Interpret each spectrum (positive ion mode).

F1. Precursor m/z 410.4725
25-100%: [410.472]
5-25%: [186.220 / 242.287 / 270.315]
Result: Ion formula C28H60N+; adduct and structure open. Observed at 10.9 min.
Assigned peaks: 410.472 C28H60N+ precursor; 270.315 C18H40N+; 242.287 C16H36N+; 186.220 C12H28N+

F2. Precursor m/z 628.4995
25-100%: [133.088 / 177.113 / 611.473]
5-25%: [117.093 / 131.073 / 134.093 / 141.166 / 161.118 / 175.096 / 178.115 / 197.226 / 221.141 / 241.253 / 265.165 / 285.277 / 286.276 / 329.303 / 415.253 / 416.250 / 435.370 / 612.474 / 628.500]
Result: Ion formula C32H70NO10+; adduct and structure open. Observed at 9.4 min.
Assigned peaks: 628.500 C32H70NO10+ precursor; 611.473 C32H67O10+ loss of NH3; 435.370 C24H51O6+; 416.250 C17H38NO10+; 415.253 C18H39O10+; 329.303 C20H41O3+; 286.276 C17H36NO2+; 285.277 C18H37O2+; 265.165 C12H25O6+; 241.253 C16H33O+; 197.226 C14H29+; 177.113 C8H17O4+; 175.096 C8H15O4+; 161.118 C8H17O3+

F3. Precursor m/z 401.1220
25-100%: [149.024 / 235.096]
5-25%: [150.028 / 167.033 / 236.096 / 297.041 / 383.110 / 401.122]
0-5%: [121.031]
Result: Ion C21H21O8+, likely [M+H]+ of C21H20O8; structure open. Observed at 6.2 min.
Possible structures for C21H20O8 [M+H]+ (probability): CC(C)(COC(=O)c1ccc(C(=O)O)cc1)COC(=O)c1ccc(C(=O)O)cc1 0.23; CC(C)(COC(=O)c1ccccc1C(=O)O)COC(=O)c1ccccc1C(=O)O 0.12; CC(C)(COC(=O)c1cccc(C(=O)O)c1)COC(=O)c1cccc(C(=O)O)c1 0.09; 4-[5-(4-carboxybenzoyl)oxypentoxycarbonyl]benzoic acid, O=C(O)c1ccc(C(=O)OCCCCCOC(=O)c2ccc(C(=O)O)cc2)cc1 0.05; none of these 0.51
Assigned peaks: 401.122 C21H21O8+ precursor; 383.110 C21H19O7+ loss of H2O; 297.041 C16H9O6+; 235.096 C13H15O4+; 167.033 C8H7O4+; 149.024 C8H5O3+

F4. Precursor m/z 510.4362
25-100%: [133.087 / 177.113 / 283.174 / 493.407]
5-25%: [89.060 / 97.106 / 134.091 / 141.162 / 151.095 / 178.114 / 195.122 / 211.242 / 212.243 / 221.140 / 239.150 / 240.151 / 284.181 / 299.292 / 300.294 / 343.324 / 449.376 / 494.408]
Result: Ion C27H60NO7+, likely [M+NH4]+ of C27H56O7; structure open. Observed at 10.0 min.
Possible structures for C27H56O7 [M+NH4]+ (probability): CCCCCCCCCCCCCCCOCCOCCOCCOCCOCCOCCO 0.45; none of these 0.55
Assigned peaks: 493.407 C27H57O7+ loss of NH3; 283.174 C12H27O7+; 239.150 C10H23O6+; 211.242 C15H31+; 195.122 C8H19O5+; 151.095 C6H15O4+; 141.162 C10H21+

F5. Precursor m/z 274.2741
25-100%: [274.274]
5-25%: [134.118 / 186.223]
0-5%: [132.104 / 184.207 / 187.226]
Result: Ion C16H36NO2+, likely [M]+ of C16H36NO2; structure open. Observed at 5.4 min.
Possible structures for C16H36NO2 [M]+ (probability): decyl-[2-(2-hydroxyethoxy)ethyl]-dimethylazanium, CCCCCCCCCC[N+](C)(C)CCOCCO 0.19; decyl-(2-hydroxy-3-methoxypropyl)-dimethylazanium, CCCCCCCCCC[N+](C)(C)CC(O)COC 0.14; CCCCCCCCCC[N+](C)(C)CCC(O)CO (in silico) 0.04; none of these 0.63
Assigned peaks: 274.274 C16H36NO2+ precursor; 186.223 C12H28N+ loss of C4H8O2; 184.207 C12H26N+ loss of C4H10O2; 134.118 C6H16NO2+

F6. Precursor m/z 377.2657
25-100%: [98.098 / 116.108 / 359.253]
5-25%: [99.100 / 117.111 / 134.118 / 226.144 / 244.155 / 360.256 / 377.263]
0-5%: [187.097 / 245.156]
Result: Ion C18H37N2O6+, likely [M+H]+ of C18H36N2O6; structure open. Observed at 2.7 min.
Possible structures for C18H36N2O6 [M+H]+ (probability): N,N,N',N'-tetrakis(2-hydroxypropyl)hexanediamide, CC(O)CN(CC(C)O)C(=O)CCCCC(=O)N(CC(C)O)CC(C)O 0.39; none of these 0.61
Assigned peaks: 377.263 C18H37N2O6+ precursor; 359.253 C18H35N2O5+ loss of H2O; 244.155 C12H22NO4+; 187.097 C9H15O4+; 134.118 C6H16NO2+; 116.108 C6H14NO+; 98.098 C6H12N+

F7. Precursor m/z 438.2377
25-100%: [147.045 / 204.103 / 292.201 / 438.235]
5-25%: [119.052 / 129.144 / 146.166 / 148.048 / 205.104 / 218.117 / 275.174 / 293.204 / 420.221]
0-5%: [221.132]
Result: Formula C25H31N3O4, ion [M+H]+. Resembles Dicoumaroyl Spermidine (O=C(C=Cc1ccc(O)cc1)NCCCCNCCCNC(=O)C=Cc1ccc(O)cc1) but not peak for peak; possibly an isomer. Observed at 3.8 min.
Assigned peaks: 438.235 C25H32N3O4+ precursor; 292.201 C16H26N3O2+; 275.174 C16H23N2O2+; 204.103 C12H14NO2+; 147.045 C9H7O2+; 146.166 C7H20N3+

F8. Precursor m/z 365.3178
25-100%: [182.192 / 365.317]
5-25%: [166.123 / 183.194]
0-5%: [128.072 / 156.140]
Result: Ion C22H41N2O2+, likely [M+H]+ of C22H40N2O2; structure open. Observed at 6.0 min.
Possible structures for C22H40N2O2 [M+H]+ (probability): CCCCCCN1C(=O)C2(CC(C)(C)NC(C)(C)C2)OC12CCCCC2 0.25; CC1(C)CC2(CC(C)(C)N1)OC1(CCCCCCCCCCC1)NC2=O 0.23; CCCCCCCCC1CC2(C1)NC(=O)C1(CC(C)(C)NC(C)(C)C1)O2 0.06; CC1(C)NCCC2(OC3(CCCCCCCCCCC3)NC2=O)C1(C)C 0.05; none of these 0.41
Assigned peaks: 365.317 C22H41N2O2+ precursor; 182.192 C12H24N+; 166.123 C10H16NO+; 156.140 C9H18NO+; 128.072 C6H10NO2+

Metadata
Source given for the study: Homo sapiens
Acquired on: maXis
Material: child mattress dust
Health: no asthma
Dataset: Mattress Dust
